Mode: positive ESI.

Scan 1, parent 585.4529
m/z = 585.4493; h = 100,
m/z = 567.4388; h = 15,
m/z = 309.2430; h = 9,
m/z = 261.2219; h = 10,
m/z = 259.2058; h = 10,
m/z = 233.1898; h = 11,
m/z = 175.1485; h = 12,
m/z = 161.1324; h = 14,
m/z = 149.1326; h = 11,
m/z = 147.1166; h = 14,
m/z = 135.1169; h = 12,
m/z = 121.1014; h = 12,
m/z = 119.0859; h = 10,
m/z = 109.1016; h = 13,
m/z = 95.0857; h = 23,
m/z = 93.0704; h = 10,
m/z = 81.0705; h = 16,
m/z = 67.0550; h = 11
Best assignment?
Composition C37H61O5+; not identified further. Confidence 0.99. It comes off at 6.3 min.
Assigned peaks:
585.4493: C37H61O5+ (precursor)
567.4388: C37H59O4+ loss of H2O
309.2430: C19H33O3+
261.2219: C18H29O+
259.2058: C18H27O+
233.1898: C16H25O+
175.1485: C13H19+
161.1324: C12H17+
149.1326: C11H17+
147.1166: C11H15+
135.1169: C10H15+
121.1014: C9H13+
119.0859: C9H11+
109.1016: C8H13+
95.0857: C7H11+
93.0704: C7H9+
81.0705: C6H9+
67.0550: C5H7+

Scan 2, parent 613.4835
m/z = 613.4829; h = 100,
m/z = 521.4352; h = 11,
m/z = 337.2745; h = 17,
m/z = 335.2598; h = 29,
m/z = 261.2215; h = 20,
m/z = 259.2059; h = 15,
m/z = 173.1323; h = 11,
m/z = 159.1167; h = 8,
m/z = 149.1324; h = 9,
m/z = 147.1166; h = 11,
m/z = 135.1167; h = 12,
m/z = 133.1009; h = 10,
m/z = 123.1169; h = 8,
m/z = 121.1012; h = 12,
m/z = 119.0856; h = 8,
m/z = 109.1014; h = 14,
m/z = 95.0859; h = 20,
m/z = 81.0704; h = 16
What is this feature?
Likely formula C39H64O5 ([M+H]+, ion C39H65O5+). Confidence 0.92. It comes off at 6.2 min.
Assigned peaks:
613.4829: C39H65O5+ (precursor)
521.4352: C36H57O2+ loss of C3H8O3
337.2745: C21H37O3+
335.2598: C21H35O3+
261.2215: C18H29O+
259.2059: C18H27O+
173.1323: C13H17+
159.1167: C12H15+
149.1324: C11H17+
147.1166: C11H15+
135.1167: C10H15+
133.1009: C10H13+
123.1169: C9H15+
121.1012: C9H13+
119.0856: C9H11+
109.1014: C8H13+
95.0859: C7H11+
81.0704: C6H9+

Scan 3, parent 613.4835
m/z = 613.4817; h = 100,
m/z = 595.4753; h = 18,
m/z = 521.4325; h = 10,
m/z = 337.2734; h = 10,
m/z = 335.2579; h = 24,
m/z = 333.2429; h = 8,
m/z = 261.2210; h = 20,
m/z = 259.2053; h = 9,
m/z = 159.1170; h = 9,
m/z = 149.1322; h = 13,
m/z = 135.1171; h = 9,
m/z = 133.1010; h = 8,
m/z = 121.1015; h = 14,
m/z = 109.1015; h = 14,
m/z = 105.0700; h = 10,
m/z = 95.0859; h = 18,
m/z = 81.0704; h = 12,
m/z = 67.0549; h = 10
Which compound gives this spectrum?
Likely formula C39H64O5 ([M+H]+, ion C39H65O5+). Confidence 0.94. It comes off at 6.2 min.
Assigned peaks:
613.4817: C39H65O5+ (precursor)
595.4753: C39H63O4+ loss of H2O
337.2734: C21H37O3+
335.2579: C21H35O3+
333.2429: C21H33O3+
261.2210: C18H29O+
259.2053: C18H27O+
159.1170: C12H15+
149.1322: C11H17+
135.1171: C10H15+
133.1010: C10H13+
121.1015: C9H13+
109.1015: C8H13+
105.0700: C8H9+
95.0859: C7H11+
81.0704: C6H9+
67.0549: C5H7+

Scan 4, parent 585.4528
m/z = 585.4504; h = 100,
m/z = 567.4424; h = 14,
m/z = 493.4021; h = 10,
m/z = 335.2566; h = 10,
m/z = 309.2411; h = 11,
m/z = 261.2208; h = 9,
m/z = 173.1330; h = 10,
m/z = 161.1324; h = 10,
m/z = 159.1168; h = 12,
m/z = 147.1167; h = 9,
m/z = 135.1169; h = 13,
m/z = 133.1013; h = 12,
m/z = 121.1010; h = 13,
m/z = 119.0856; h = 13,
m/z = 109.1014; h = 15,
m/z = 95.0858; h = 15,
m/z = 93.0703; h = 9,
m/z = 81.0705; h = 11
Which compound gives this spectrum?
Composition C37H61O5+; not identified further. Confidence 0.96. It comes off at 6.2 min.
Assigned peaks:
585.4504: C37H61O5+ (precursor)
567.4424: C37H59O4+ loss of H2O
493.4021: C34H53O2+ loss of C3H8O3
261.2208: C18H29O+
173.1330: C13H17+
161.1324: C12H17+
159.1168: C12H15+
147.1167: C11H15+
135.1169: C10H15+
133.1013: C10H13+
121.1010: C9H13+
119.0856: C9H11+
109.1014: C8H13+
95.0858: C7H11+
93.0703: C7H9+
81.0705: C6H9+

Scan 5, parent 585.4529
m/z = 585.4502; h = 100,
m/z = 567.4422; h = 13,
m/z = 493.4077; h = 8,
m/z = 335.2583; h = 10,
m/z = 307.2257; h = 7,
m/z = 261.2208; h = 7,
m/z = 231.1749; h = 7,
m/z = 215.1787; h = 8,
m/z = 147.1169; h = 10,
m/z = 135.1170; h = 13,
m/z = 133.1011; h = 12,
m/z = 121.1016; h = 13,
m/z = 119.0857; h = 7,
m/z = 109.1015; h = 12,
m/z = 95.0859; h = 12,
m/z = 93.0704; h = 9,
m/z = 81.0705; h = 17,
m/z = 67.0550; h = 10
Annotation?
Composition C37H61O5+; not identified further. Confidence 0.96. It comes off at 6.3 min.
Assigned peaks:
585.4502: C37H61O5+ (precursor)
567.4422: C37H59O4+ loss of H2O
335.2583: C21H35O3+
307.2257: C19H31O3+
261.2208: C18H29O+
231.1749: C16H23O+
215.1787: C16H23+
147.1169: C11H15+
135.1170: C10H15+
133.1011: C10H13+
121.1016: C9H13+
119.0857: C9H11+
109.1015: C8H13+
95.0859: C7H11+
93.0704: C7H9+
81.0705: C6H9+
67.0550: C5H7+

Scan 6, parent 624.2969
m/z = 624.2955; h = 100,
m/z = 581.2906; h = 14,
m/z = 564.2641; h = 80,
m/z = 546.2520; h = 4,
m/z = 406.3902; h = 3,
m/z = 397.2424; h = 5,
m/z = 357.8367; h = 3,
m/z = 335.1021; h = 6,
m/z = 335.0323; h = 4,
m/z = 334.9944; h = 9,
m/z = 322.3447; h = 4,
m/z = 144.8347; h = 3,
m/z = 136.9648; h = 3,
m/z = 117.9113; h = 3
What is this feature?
Unknown. It comes off at 5.8 min.

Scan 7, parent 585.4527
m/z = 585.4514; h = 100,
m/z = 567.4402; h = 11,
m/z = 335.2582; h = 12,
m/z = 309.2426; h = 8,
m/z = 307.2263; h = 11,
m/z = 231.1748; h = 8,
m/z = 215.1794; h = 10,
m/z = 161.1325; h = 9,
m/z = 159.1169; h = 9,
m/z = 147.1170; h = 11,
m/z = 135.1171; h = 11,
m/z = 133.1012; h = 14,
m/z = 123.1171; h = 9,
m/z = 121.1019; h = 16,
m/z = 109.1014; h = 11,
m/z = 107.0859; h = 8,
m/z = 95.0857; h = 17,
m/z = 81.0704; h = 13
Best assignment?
Composition C37H61O5+; not identified further. Confidence 0.96. It comes off at 6.4 min.
Assigned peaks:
585.4514: C37H61O5+ (precursor)
567.4402: C37H59O4+ loss of H2O
335.2582: C21H35O3+
309.2426: C19H33O3+
307.2263: C19H31O3+
231.1748: C16H23O+
215.1794: C16H23+
161.1325: C12H17+
159.1169: C12H15+
147.1170: C11H15+
135.1171: C10H15+
133.1012: C10H13+
123.1171: C9H15+
121.1019: C9H13+
109.1014: C8H13+
107.0859: C8H11+
95.0857: C7H11+
81.0704: C6H9+

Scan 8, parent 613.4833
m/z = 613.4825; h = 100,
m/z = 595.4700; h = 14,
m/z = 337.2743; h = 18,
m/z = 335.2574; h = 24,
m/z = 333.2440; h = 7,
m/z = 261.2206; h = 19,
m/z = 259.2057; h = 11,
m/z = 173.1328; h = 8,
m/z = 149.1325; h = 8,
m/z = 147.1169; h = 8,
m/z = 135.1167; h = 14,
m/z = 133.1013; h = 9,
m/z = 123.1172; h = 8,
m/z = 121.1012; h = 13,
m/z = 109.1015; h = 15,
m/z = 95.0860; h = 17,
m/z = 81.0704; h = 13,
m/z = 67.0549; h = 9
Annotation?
Likely formula C39H64O5 ([M+H]+, ion C39H65O5+). Confidence 0.96. It comes off at 6.4 min.
Assigned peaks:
613.4825: C39H65O5+ (precursor)
595.4700: C39H63O4+ loss of H2O
337.2743: C21H37O3+
335.2574: C21H35O3+
333.2440: C21H33O3+
261.2206: C18H29O+
259.2057: C18H27O+
173.1328: C13H17+
149.1325: C11H17+
147.1169: C11H15+
135.1167: C10H15+
133.1013: C10H13+
123.1172: C9H15+
121.1012: C9H13+
109.1015: C8H13+
95.0860: C7H11+
81.0704: C6H9+
67.0549: C5H7+

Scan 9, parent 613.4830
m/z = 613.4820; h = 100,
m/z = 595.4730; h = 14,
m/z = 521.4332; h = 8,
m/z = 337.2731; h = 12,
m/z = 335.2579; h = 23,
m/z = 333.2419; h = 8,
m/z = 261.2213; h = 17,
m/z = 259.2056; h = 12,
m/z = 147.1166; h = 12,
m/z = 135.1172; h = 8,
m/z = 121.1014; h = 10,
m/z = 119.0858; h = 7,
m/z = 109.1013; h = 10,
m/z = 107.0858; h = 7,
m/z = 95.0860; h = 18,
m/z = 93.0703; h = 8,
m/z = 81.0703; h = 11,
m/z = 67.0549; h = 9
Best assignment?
Likely formula C39H64O5 ([M+H]+, ion C39H65O5+). Confidence 0.97. It comes off at 6.4 min.
Assigned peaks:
613.4820: C39H65O5+ (precursor)
595.4730: C39H63O4+ loss of H2O
521.4332: C36H57O2+ loss of C3H8O3
337.2731: C21H37O3+
335.2579: C21H35O3+
333.2419: C21H33O3+
261.2213: C18H29O+
259.2056: C18H27O+
147.1166: C11H15+
135.1172: C10H15+
121.1014: C9H13+
119.0858: C9H11+
109.1013: C8H13+
107.0858: C8H11+
95.0860: C7H11+
93.0703: C7H9+
81.0703: C6H9+
67.0549: C5H7+

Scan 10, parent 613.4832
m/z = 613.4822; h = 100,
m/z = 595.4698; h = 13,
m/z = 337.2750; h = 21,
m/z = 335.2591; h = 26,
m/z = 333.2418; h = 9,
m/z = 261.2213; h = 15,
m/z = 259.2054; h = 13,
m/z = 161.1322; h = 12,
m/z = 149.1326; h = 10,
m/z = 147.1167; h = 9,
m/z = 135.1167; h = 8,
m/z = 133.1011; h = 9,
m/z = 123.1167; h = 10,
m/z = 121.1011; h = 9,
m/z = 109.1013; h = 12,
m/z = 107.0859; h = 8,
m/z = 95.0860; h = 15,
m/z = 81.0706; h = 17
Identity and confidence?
Likely formula C39H64O5 ([M+H]+, ion C39H65O5+). Confidence 0.96. It comes off at 6.4 min.
Assigned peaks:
613.4822: C39H65O5+ (precursor)
595.4698: C39H63O4+ loss of H2O
337.2750: C21H37O3+
335.2591: C21H35O3+
333.2418: C21H33O3+
261.2213: C18H29O+
259.2054: C18H27O+
161.1322: C12H17+
149.1326: C11H17+
147.1167: C11H15+
135.1167: C10H15+
133.1011: C10H13+
123.1167: C9H15+
121.1011: C9H13+
109.1013: C8H13+
107.0859: C8H11+
95.0860: C7H11+
81.0706: C6H9+

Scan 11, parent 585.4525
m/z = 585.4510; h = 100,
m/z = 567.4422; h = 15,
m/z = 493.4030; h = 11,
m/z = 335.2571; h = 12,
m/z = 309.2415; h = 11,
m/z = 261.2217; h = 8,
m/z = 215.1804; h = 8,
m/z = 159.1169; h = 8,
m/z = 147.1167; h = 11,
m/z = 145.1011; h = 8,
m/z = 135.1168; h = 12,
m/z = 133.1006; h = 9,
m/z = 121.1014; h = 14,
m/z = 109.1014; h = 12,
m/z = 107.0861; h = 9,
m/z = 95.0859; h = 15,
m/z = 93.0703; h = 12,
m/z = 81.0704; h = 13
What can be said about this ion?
Composition C37H61O5+; not identified further. Confidence 0.99. It comes off at 6.4 min.
Assigned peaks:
585.4510: C37H61O5+ (precursor)
567.4422: C37H59O4+ loss of H2O
493.4030: C34H53O2+ loss of C3H8O3
335.2571: C21H35O3+
309.2415: C19H33O3+
261.2217: C18H29O+
215.1804: C16H23+
159.1169: C12H15+
147.1167: C11H15+
145.1011: C11H13+
135.1168: C10H15+
133.1006: C10H13+
121.1014: C9H13+
109.1014: C8H13+
107.0861: C8H11+
95.0859: C7H11+
93.0703: C7H9+
81.0704: C6H9+

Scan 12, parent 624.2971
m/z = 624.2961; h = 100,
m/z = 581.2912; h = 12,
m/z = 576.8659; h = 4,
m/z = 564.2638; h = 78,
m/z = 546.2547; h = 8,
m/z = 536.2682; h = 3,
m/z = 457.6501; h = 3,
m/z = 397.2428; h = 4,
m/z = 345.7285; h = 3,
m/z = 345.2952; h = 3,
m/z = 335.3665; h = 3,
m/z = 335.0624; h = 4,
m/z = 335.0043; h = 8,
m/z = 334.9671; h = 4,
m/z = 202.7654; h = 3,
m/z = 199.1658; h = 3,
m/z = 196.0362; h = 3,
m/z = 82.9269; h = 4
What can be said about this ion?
Not annotated. It comes off at 5.8 min.

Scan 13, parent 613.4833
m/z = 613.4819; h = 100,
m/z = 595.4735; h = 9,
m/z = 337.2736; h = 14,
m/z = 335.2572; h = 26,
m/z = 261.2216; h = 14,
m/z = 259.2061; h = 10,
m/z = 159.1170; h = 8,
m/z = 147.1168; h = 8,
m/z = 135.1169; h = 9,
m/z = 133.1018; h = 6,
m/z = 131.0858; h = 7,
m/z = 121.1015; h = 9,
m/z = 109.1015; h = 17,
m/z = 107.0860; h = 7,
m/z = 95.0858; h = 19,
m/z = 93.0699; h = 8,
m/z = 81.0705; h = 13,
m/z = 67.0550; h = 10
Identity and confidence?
Likely formula C39H64O5 ([M+H]+, ion C39H65O5+). Confidence 0.96. It comes off at 6.3 min.
Assigned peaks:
613.4819: C39H65O5+ (precursor)
595.4735: C39H63O4+ loss of H2O
337.2736: C21H37O3+
335.2572: C21H35O3+
261.2216: C18H29O+
259.2061: C18H27O+
159.1170: C12H15+
147.1168: C11H15+
135.1169: C10H15+
133.1018: C10H13+
131.0858: C10H11+
121.1015: C9H13+
109.1015: C8H13+
107.0860: C8H11+
95.0858: C7H11+
93.0699: C7H9+
81.0705: C6H9+
67.0550: C5H7+

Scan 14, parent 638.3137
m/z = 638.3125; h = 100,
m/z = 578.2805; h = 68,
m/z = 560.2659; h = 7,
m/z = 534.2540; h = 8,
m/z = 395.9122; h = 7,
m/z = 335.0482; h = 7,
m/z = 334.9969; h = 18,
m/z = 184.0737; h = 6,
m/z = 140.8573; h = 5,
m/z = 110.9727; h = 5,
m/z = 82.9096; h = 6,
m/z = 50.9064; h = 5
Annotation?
Unassigned. It comes off at 5.9 min.

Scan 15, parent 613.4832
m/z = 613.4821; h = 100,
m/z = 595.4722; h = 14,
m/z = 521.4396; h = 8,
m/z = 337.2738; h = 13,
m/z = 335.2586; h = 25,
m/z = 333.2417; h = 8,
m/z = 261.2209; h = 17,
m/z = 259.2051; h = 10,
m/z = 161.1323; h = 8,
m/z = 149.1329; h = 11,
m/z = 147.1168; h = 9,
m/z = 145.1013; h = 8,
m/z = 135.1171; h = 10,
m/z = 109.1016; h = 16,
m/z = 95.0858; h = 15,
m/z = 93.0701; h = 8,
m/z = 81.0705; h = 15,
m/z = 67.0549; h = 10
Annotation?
Likely formula C39H64O5 ([M+H]+, ion C39H65O5+). Confidence 0.95. It comes off at 6.4 min.
Assigned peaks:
613.4821: C39H65O5+ (precursor)
595.4722: C39H63O4+ loss of H2O
337.2738: C21H37O3+
335.2586: C21H35O3+
333.2417: C21H33O3+
261.2209: C18H29O+
259.2051: C18H27O+
161.1323: C12H17+
149.1329: C11H17+
147.1168: C11H15+
145.1013: C11H13+
135.1171: C10H15+
109.1016: C8H13+
95.0858: C7H11+
93.0701: C7H9+
81.0705: C6H9+
67.0549: C5H7+

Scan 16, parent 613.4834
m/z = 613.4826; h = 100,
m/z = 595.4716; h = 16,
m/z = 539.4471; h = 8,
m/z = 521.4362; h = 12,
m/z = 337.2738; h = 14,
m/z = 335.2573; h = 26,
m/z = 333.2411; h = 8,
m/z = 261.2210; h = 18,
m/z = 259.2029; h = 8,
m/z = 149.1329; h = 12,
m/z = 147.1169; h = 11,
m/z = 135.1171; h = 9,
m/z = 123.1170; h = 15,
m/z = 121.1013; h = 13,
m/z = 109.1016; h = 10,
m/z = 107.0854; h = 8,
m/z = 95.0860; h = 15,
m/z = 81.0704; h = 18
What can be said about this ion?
Likely formula C39H64O5 ([M+H]+, ion C39H65O5+). Confidence 0.93. It comes off at 6.2 min.
Assigned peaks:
613.4826: C39H65O5+ (precursor)
595.4716: C39H63O4+ loss of H2O
539.4471: C36H59O3+ loss of C3H6O2
521.4362: C36H57O2+ loss of C3H8O3
337.2738: C21H37O3+
335.2573: C21H35O3+
333.2411: C21H33O3+
261.2210: C18H29O+
149.1329: C11H17+
147.1169: C11H15+
135.1171: C10H15+
123.1170: C9H15+
121.1013: C9H13+
109.1016: C8H13+
107.0854: C8H11+
95.0860: C7H11+
81.0704: C6H9+

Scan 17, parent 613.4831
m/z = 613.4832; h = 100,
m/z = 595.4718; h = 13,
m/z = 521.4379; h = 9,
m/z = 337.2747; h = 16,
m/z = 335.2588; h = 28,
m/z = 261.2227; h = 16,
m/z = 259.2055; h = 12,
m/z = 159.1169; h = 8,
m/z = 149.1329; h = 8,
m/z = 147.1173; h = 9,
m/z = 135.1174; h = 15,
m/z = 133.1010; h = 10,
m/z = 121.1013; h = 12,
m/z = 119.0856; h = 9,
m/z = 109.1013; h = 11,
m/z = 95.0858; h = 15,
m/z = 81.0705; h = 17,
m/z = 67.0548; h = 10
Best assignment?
Likely formula C39H64O5 ([M+H]+, ion C39H65O5+). Confidence 0.96. It comes off at 6.4 min.
Assigned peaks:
613.4832: C39H65O5+ (precursor)
595.4718: C39H63O4+ loss of H2O
521.4379: C36H57O2+ loss of C3H8O3
337.2747: C21H37O3+
335.2588: C21H35O3+
261.2227: C18H29O+
259.2055: C18H27O+
159.1169: C12H15+
149.1329: C11H17+
147.1173: C11H15+
135.1174: C10H15+
133.1010: C10H13+
121.1013: C9H13+
119.0856: C9H11+
109.1013: C8H13+
95.0858: C7H11+
81.0705: C6H9+
67.0548: C5H7+

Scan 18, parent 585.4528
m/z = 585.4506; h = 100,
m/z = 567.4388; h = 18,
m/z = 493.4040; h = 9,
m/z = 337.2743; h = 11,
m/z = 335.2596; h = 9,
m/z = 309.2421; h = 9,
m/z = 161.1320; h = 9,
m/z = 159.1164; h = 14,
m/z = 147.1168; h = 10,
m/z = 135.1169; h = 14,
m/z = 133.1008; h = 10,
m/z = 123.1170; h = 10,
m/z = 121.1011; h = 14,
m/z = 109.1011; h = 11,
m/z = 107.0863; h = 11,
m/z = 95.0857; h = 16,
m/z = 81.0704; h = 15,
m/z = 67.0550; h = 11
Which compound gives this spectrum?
Composition C37H61O5+; not identified further. Confidence 0.96. It comes off at 6.2 min.
Assigned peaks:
585.4506: C37H61O5+ (precursor)
567.4388: C37H59O4+ loss of H2O
493.4040: C34H53O2+ loss of C3H8O3
337.2743: C21H37O3+
335.2596: C21H35O3+
309.2421: C19H33O3+
161.1320: C12H17+
159.1164: C12H15+
147.1168: C11H15+
135.1169: C10H15+
133.1008: C10H13+
123.1170: C9H15+
121.1011: C9H13+
109.1011: C8H13+
107.0863: C8H11+
95.0857: C7H11+
81.0704: C6H9+
67.0550: C5H7+

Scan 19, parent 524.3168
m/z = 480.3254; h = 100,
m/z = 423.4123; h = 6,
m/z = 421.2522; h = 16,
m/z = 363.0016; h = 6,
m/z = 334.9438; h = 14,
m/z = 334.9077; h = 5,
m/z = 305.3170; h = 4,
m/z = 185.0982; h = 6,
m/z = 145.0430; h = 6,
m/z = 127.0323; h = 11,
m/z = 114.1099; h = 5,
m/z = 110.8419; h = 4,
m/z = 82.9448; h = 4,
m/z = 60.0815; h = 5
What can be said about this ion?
No annotation. It comes off at 6.0 min.

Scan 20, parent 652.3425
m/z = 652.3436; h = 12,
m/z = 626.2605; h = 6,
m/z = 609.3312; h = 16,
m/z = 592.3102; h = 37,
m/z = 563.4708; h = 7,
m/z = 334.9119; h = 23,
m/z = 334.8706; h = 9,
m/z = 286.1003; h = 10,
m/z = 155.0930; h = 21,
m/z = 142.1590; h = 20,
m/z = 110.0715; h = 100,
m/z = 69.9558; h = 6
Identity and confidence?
No annotation. It comes off at 5.1 min.

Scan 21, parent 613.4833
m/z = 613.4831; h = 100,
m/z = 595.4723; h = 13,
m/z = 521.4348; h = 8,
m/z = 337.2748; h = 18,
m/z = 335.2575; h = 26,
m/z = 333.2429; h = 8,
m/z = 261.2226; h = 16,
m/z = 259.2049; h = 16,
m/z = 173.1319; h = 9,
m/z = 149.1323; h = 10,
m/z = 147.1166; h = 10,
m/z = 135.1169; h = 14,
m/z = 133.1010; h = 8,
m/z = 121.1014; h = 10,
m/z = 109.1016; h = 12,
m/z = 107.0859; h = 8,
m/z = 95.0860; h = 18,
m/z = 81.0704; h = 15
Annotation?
Likely formula C39H64O5 ([M+H]+, ion C39H65O5+). Confidence 0.96. It comes off at 6.4 min.
Assigned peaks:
613.4831: C39H65O5+ (precursor)
595.4723: C39H63O4+ loss of H2O
521.4348: C36H57O2+ loss of C3H8O3
337.2748: C21H37O3+
335.2575: C21H35O3+
333.2429: C21H33O3+
261.2226: C18H29O+
259.2049: C18H27O+
173.1319: C13H17+
149.1323: C11H17+
147.1166: C11H15+
135.1169: C10H15+
133.1010: C10H13+
121.1014: C9H13+
109.1016: C8H13+
107.0859: C8H11+
95.0860: C7H11+
81.0704: C6H9+

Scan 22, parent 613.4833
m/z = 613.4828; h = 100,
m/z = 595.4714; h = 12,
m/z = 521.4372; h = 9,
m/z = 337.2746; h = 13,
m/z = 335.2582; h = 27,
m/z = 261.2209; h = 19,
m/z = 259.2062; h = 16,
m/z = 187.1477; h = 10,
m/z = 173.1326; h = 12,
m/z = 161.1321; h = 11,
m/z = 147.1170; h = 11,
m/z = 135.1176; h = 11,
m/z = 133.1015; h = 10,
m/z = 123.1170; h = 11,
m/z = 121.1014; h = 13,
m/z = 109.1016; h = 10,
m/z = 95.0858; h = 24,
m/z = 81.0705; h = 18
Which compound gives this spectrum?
Likely formula C39H64O5 ([M+H]+, ion C39H65O5+). Confidence 0.96. It comes off at 6.3 min.
Assigned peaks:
613.4828: C39H65O5+ (precursor)
595.4714: C39H63O4+ loss of H2O
521.4372: C36H57O2+ loss of C3H8O3
337.2746: C21H37O3+
335.2582: C21H35O3+
261.2209: C18H29O+
259.2062: C18H27O+
187.1477: C14H19+
173.1326: C13H17+
161.1321: C12H17+
147.1170: C11H15+
135.1176: C10H15+
133.1015: C10H13+
123.1170: C9H15+
121.1014: C9H13+
109.1016: C8H13+
95.0858: C7H11+
81.0705: C6H9+

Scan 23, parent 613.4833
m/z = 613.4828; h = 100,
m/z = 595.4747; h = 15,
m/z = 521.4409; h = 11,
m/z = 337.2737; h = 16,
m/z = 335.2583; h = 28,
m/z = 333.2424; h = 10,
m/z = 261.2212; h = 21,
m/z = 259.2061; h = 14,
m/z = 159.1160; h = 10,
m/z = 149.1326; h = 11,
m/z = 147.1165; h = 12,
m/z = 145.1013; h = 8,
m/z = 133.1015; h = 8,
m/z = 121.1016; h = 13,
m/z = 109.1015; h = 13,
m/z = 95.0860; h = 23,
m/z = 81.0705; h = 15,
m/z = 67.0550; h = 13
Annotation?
Likely formula C39H64O5 ([M+H]+, ion C39H65O5+). Confidence 0.92. It comes off at 6.2 min.
Assigned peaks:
613.4828: C39H65O5+ (precursor)
595.4747: C39H63O4+ loss of H2O
337.2737: C21H37O3+
335.2583: C21H35O3+
333.2424: C21H33O3+
261.2212: C18H29O+
259.2061: C18H27O+
159.1160: C12H15+
149.1326: C11H17+
147.1165: C11H15+
145.1013: C11H13+
133.1015: C10H13+
121.1016: C9H13+
109.1015: C8H13+
95.0860: C7H11+
81.0705: C6H9+
67.0550: C5H7+

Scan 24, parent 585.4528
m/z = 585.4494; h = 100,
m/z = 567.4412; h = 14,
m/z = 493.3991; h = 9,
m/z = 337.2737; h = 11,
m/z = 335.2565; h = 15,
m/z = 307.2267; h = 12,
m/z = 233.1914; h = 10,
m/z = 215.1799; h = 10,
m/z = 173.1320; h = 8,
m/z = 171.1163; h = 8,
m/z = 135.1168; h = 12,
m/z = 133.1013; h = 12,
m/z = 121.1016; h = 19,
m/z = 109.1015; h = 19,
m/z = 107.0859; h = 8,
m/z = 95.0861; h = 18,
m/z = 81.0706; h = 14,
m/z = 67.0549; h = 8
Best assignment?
Best ion formula, uncertain: C37H61O5+. Confidence 0.84. It comes off at 6.2 min.
Assigned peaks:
585.4494: C37H61O5+ (precursor)
567.4412: C37H59O4+ loss of H2O
337.2737: C21H37O3+
307.2267: C19H31O3+
233.1914: C16H25O+
215.1799: C16H23+
173.1320: C13H17+
171.1163: C13H15+
135.1168: C10H15+
133.1013: C10H13+
121.1016: C9H13+
109.1015: C8H13+
107.0859: C8H11+
95.0861: C7H11+
81.0706: C6H9+
67.0549: C5H7+

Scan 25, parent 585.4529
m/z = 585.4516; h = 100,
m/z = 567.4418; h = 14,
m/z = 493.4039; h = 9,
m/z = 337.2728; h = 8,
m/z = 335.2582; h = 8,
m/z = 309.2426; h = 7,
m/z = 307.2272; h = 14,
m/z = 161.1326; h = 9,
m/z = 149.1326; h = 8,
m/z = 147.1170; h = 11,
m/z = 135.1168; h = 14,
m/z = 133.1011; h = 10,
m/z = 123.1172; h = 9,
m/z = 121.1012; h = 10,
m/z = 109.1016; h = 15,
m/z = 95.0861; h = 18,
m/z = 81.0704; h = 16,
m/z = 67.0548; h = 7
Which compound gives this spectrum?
Composition C37H61O5+; not identified further. Confidence 0.96. It comes off at 6.2 min.
Assigned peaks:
585.4516: C37H61O5+ (precursor)
567.4418: C37H59O4+ loss of H2O
493.4039: C34H53O2+ loss of C3H8O3
337.2728: C21H37O3+
335.2582: C21H35O3+
309.2426: C19H33O3+
307.2272: C19H31O3+
161.1326: C12H17+
149.1326: C11H17+
147.1170: C11H15+
135.1168: C10H15+
133.1011: C10H13+
123.1172: C9H15+
121.1012: C9H13+
109.1016: C8H13+
95.0861: C7H11+
81.0704: C6H9+
67.0548: C5H7+

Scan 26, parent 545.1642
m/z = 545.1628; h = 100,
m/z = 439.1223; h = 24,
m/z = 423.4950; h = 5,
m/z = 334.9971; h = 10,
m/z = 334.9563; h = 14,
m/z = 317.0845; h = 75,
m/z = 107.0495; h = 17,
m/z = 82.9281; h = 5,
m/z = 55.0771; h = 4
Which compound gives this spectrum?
Likely formula C25H30O12 ([M+Na]+, ion C25H30NaO12+). Confidence 0.91. It comes off at 5.4 min.
Assigned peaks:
545.1628: C25H30NaO12+ (precursor)
317.0845: C11H18NaO9+
107.0495: C7H7O+

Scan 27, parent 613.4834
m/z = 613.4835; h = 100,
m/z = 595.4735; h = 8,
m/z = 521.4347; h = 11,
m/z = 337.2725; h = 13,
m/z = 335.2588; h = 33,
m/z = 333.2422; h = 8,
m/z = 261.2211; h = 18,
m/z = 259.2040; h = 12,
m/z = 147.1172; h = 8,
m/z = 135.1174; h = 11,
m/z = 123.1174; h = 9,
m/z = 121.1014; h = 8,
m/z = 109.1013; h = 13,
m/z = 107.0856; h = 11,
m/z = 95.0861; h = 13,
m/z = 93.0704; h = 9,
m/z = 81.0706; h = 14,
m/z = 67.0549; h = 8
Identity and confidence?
Likely formula C39H64O5 ([M+H]+, ion C39H65O5+). Class: Glycerolipids. Confidence 0.93. It comes off at 6.3 min.
Assigned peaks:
613.4835: C39H65O5+ (precursor)
595.4735: C39H63O4+ loss of H2O
521.4347: C36H57O2+ loss of C3H8O3
337.2725: C21H37O3+
335.2588: C21H35O3+
333.2422: C21H33O3+
261.2211: C18H29O+
147.1172: C11H15+
135.1174: C10H15+
123.1174: C9H15+
121.1014: C9H13+
109.1013: C8H13+
107.0856: C8H11+
95.0861: C7H11+
93.0704: C7H9+
81.0706: C6H9+
67.0549: C5H7+

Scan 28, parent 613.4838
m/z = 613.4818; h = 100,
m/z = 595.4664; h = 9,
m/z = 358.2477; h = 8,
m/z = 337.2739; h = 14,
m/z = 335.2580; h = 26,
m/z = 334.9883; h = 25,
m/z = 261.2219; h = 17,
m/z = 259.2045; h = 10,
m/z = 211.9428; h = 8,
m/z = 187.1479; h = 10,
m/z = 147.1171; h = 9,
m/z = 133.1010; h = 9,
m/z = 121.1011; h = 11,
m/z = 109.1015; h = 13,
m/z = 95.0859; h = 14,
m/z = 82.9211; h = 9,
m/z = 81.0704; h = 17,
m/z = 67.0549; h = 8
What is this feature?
Best ion formula, uncertain: C39H65O5+. It comes off at 6.1 min.
Assigned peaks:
613.4818: C39H65O5+ (precursor)
337.2739: C21H37O3+
335.2580: C21H35O3+
261.2219: C18H29O+
187.1479: C14H19+
147.1171: C11H15+
133.1010: C10H13+
121.1011: C9H13+
109.1015: C8H13+
95.0859: C7H11+
81.0704: C6H9+
67.0549: C5H7+

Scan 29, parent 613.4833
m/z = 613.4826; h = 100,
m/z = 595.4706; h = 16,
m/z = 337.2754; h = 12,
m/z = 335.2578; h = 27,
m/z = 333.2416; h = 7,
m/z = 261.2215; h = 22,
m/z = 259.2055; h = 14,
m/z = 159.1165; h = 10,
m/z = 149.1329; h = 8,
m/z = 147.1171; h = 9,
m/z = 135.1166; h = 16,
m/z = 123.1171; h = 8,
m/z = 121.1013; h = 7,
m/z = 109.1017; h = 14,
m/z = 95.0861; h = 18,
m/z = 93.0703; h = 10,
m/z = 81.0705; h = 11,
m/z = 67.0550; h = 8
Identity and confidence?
Likely formula C39H64O5 ([M+H]+, ion C39H65O5+). Confidence 0.94. It comes off at 6.3 min.
Assigned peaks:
613.4826: C39H65O5+ (precursor)
595.4706: C39H63O4+ loss of H2O
337.2754: C21H37O3+
335.2578: C21H35O3+
333.2416: C21H33O3+
261.2215: C18H29O+
259.2055: C18H27O+
159.1165: C12H15+
149.1329: C11H17+
147.1171: C11H15+
135.1166: C10H15+
123.1171: C9H15+
121.1013: C9H13+
109.1017: C8H13+
95.0861: C7H11+
93.0703: C7H9+
81.0705: C6H9+
67.0550: C5H7+

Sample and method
Sample origin: Arctostaphylos uva-ursi
Acquired on: Orbitrap Fusion
Sample: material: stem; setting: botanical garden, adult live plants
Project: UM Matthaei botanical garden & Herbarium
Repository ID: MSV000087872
